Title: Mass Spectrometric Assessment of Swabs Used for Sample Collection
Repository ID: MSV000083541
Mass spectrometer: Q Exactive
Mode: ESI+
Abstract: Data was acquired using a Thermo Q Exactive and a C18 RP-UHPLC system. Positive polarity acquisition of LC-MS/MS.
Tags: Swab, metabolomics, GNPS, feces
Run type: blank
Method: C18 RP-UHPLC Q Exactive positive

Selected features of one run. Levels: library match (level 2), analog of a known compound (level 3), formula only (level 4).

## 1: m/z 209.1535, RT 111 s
# tall
71.049 [C4H7O+] 93.070 [C7H9+] 99.044 [C5H7O2+] 107.086 [C8H11+] 109.065 [C7H9O+] 121.065 [C8H9O+] 121.101 123.081 125.060 [C7H9O2+] 133.101 [C10H13+] 135.081 149.060 149.096 [C10H13O+] 151.112 [C10H15O+] 163.112 [C11H15O+] 177.055 191.107 209.154 [precursor]
The ion is C13H21O2+. Estimated probability 1.00.

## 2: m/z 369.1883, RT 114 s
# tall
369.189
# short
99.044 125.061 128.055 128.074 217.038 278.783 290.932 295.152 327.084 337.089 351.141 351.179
Not annotated.

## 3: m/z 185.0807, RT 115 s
# tall
125.060 [C7H9O2+] 153.055 [C8H9O3+] 185.081 [precursor]
# medium
110.036 154.063 [C8H10O3+•] 170.057
# short
139.039 [C7H7O3+]
Level 2: 3,4,5-Trimethoxyphenol | C9H12O4 | [M+H]+ | COc1cc(O)cc(OC)c1OC. Compound class: Phenols.

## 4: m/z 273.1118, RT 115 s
# tall
121.065 [C8H9O+] 149.060 [C9H9O2+] 151.076 [C9H11O2+] 153.055 153.070 [C12H9+] 181.065 [C13H9O+] 213.091 [C14H13O2+] 241.086 [C15H13O3+] 273.109 [precursor]
# medium
91.054 [C7H7+] 123.044 [C7H7O2+] 134.036 137.060 [C8H9O2+] 181.085 195.081 [C14H11O+] 198.068 [C13H10O2+•] 209.060 [C14H9O2+] 242.091
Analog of Rhapontigenin (COc1ccc(C=Cc2cc(O)cc(O)c2)cc1O); mass difference +14.0157, +CH2. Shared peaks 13, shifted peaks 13. That gives C16H16O4 ([M+H]+). Suggests one more CH2 (methylated form or homolog). The formula is firmer than the structure.

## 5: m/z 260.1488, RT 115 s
# tall
86.060 [C4H8NO+] 100.039 [C4H6NO2+] 143.107 [C8H15O2+] 146.045 [C5H8NO4+]
# medium
70.065 [C4H8N+] 99.081 [C6H11O+] 116.071 [C5H10NO2+] 118.050 [C4H8NO3+] 125.096 129.055 [C6H9O3+] 139.076 [C8H11O2+] 167.070 [C9H11O3+] 214.144 [C11H20NO3+] 242.175
# short
71.086 101.060 104.107 107.085
Likely formula C12H21NO5 ([M+H]+, ion C12H22NO5+). Likely class: Carboxylic acids and derivatives. Estimated probability 0.92.

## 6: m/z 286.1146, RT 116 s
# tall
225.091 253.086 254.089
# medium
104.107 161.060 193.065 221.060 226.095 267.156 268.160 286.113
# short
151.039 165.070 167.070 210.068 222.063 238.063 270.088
Unassigned.

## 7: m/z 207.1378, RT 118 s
# tall
149.096 [C10H13O+] 207.138 [precursor]
# medium
93.070 [C7H9+] 95.049 [C6H7O+] 99.044 [C5H7O2+] 105.070 [C8H9+] 107.085 [C8H11+] 109.065 [C7H9O+] 119.086 [C9H11+] 121.065 [C8H9O+] 123.080 133.101 [C10H13+] 147.081 [C10H11O+] 147.117 [C11H15+] 161.096 [C11H13O+] 165.127 [C11H17O+] 189.091 189.127 [C13H17O+]
The ion is C13H19O2+. Estimated probability 1.00.

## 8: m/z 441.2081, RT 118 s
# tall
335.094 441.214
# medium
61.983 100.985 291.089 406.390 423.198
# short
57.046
Unknown.

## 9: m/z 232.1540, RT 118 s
# tall
72.045 [C3H6NO+] 118.050 [C4H8NO3+]
# medium
186.149 [C10H20NO2+] 196.133 [C11H18NO2+] 232.155 [precursor]
# short
60.045 145.101 173.096 175.112 187.112
The ion is C11H22NO4+. Estimated probability 0.99.

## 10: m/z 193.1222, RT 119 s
# tall
105.070 [C8H9+] 133.065 [C9H9O+] 133.101 [C10H13+] 135.044 [C8H7O2+] 135.080 161.060 193.122 [precursor]
# medium
93.070 [C7H9+] 95.049 [C6H7O+] 107.049 [C7H7O+] 107.086 [C8H11+] 119.086 [C9H11+] 123.044 [C7H7O2+] 123.080 137.024 147.080 [C10H11O+] 151.112 [C10H15O+] 175.112 [C12H15O+]
The ion is C12H17O2+. Estimated probability 1.00.
Structure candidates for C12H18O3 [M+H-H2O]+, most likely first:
  11% Jasmonic acid, CCC=CCC1C(=O)CCC1CC(=O)O
  89% other

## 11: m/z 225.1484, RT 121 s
# tall
71.049 [C4H7O+] 95.049 [C6H7O+] 99.044 [C5H7O2+] 107.086 [C8H11+] 109.065 [C7H9O+] 111.081 [C7H11O+] 123.080 135.081 139.076 [C8H11O2+] 147.117 [C11H15+] 149.096 [C10H13O+] 165.091 [C10H13O2+] 207.102 207.138 [C13H19O2+] 225.146 [precursor]
# medium
119.085 [C9H11+] 121.102 137.096 [C9H13O+]
Likely formula C13H20O3 ([M+H]+, ion C13H21O3+). Estimated probability 0.88.

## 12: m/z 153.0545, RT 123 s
# tall
95.049 [C6H7O+] 110.036 [C6H6O2+•] 125.060 [C7H9O2+] 153.055 [precursor]
# medium
93.070 95.013 [C5H3O2+] 107.086 111.045 [C6H7O2+] 111.080 135.080 139.039 [C7H7O3+]
# short
67.055 79.018 79.054 81.070 82.041 109.065 126.063
The ion is C8H9O3+. Estimated probability 1.00.

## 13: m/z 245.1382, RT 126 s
# tall
81.070 [C6H9+] 101.060 [C5H9O2+] 163.112 [C11H15O+] 167.107 [C10H15O2+] 179.107 [C11H15O2+] 191.107 [C12H15O2+] 197.118 [C11H17O3+] 209.118 [C12H17O3+]
# medium
55.055 [C4H7+] 93.070 [C7H9+] 107.086 [C8H11+] 111.081 [C7H11O+] 119.086 [C9H11+] 121.101 129.055 [C6H9O3+] 139.076 [C8H11O2+] 149.096 [C10H13O+] 151.112 [C10H15O+]
The ion is C12H21O5+. Estimated probability 1.00.

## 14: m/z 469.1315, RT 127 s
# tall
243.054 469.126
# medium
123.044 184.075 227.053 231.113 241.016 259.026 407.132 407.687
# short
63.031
Not annotated.

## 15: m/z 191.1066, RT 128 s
# tall
131.086 [C10H11+] 145.101 [C11H13+] 149.096 [C10H13O+] 191.107 [precursor]
# medium
93.070 [C7H9+] 105.070 [C8H9+] 107.049 [C7H7O+] 107.086 [C8H11+] 117.070 [C9H9+] 119.086 [C9H11+] 121.065 [C8H9O+] 121.101 133.101 [C10H13+] 135.080 147.081 [C10H11O+] 163.075 [C10H11O2+] 163.112 [C11H15O+] 173.096 [C12H13O+]
The ion is C12H15O2+. Estimated probability 1.00. Possibly an in-source product of 13.

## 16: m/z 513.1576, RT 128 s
# tall
513.158 [precursor]
# medium
140.068 185.042 [C6H10NaO5+] 206.055 [C9H11NaO4+•] 207.062 [C9H12NaO4+] 329.084 [C12H18NaO9+] 369.116 [C15H22NaO9+] 451.157 [C20H28NaO10+] 453.137 [C19H26NaO11+]
# short
167.032 [C6H8NaO4+] 167.069 [C9H11O3+] 169.047 [C6H10NaO4+] 185.080 [C9H13O4+] 219.063 [C10H12NaO4+] 227.052 [C8H12NaO6+] 267.084 [C11H16NaO6+] 317.084 [C11H18NaO9+] 411.125 [C17H24NaO10+]
Likely formula C21H30O13 ([M+Na]+, ion C21H30NaO13+). Likely class: Saccharolipids. Estimated probability 0.98.
Structure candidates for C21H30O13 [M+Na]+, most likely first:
  15% COc1cc(CO)cc(OC)c1OC1OC(COC(=O)CC(C)(O)CC(=O)O)C(O)C(O)C1O (in silico)
  6% COc1cc(OC2OC(COC(=O)CC(C)(O)CC(=O)O)C(O)C(O)C2O)cc(OC)c1OC (in silico)
  79% other

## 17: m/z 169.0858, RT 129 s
# tall
97.065 [C6H9O+] 99.044 [C5H7O2+] 123.080 125.060 [C7H9O2+] 169.086 [precursor]
# medium
71.049 [C4H7O+] 79.054 [C6H7+] 81.070 [C6H9+] 95.085 [C7H11+] 105.070 [C8H9+] 109.065 [C7H9O+] 113.060 [C6H9O2+] 141.055 [C7H9O3+] 143.070 [C7H11O3+] 151.075 [C9H11O2+] 155.034
# short
124.084 127.075
Likely formula C9H12O3 ([M+H]+, ion C9H13O3+). Estimated probability 0.74.
Structure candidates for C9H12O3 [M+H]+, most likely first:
  5% Epoxyoxophorone, CC1(C)CC(=O)C2OC2(C)C1=O
  5% 2-ethylidene-3-(2-oxoethyl)pentanedial, CC=C(C=O)C(CC=O)CC=O
  4% Salinilactone F, CCCC(=O)C12CC1COC2=O
  86% other

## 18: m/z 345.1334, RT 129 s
# tall
191.070 [C11H11O3+] 313.107 [C18H17O5+] 345.131 [precursor]
# medium
123.044 [C7H7O2+] 131.049 [C9H7O+] 153.055 [C8H9O3+] 185.081 [C9H13O4+] 193.049 [C10H9O4+] 225.091 [C15H13O2+] 253.086 [C16H13O3+] 261.130 267.102 [C17H15O3+] 270.089 281.080 [C17H13O4+] 285.112 [C17H17O4+] 295.096 [C18H15O4+] 299.092 [C17H15O5+] 314.113
The ion is C19H21O6+. Estimated probability 0.99.

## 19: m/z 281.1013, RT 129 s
# tall
81.034 [C5H5O+] 221.081 [C12H13O4+] 263.091 [C14H15O5+]
# medium
55.018 [C3H3O+] 178.062 [C10H10O3+•] 181.086 [C10H13O3+] 191.070 [C11H11O3+] 192.078 [C11H12O3+•] 195.101 [C11H15O3+] 204.078 [C12H12O3+•] 206.057 [C11H10O4+•] 209.081 [C11H13O4+] 219.065 [C12H11O4+] 220.073 [C12H12O4+•] 223.096 [C12H15O4+] 234.089 [C13H14O4+•] 235.096 [C13H15O4+] 281.101 [precursor]
The ion is C14H17O6+. Estimated probability 0.99.

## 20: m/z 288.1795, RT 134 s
# tall
242.175 [C13H24NO3+]
# medium
224.165 [C13H22NO2+] 243.179 288.181 [precursor]
# short
72.080 [C4H10N+] 95.086 109.101 130.050 206.154 [C13H20NO+]
Likely formula C14H25NO5 ([M+H]+, ion C14H26NO5+). Estimated probability 0.98.
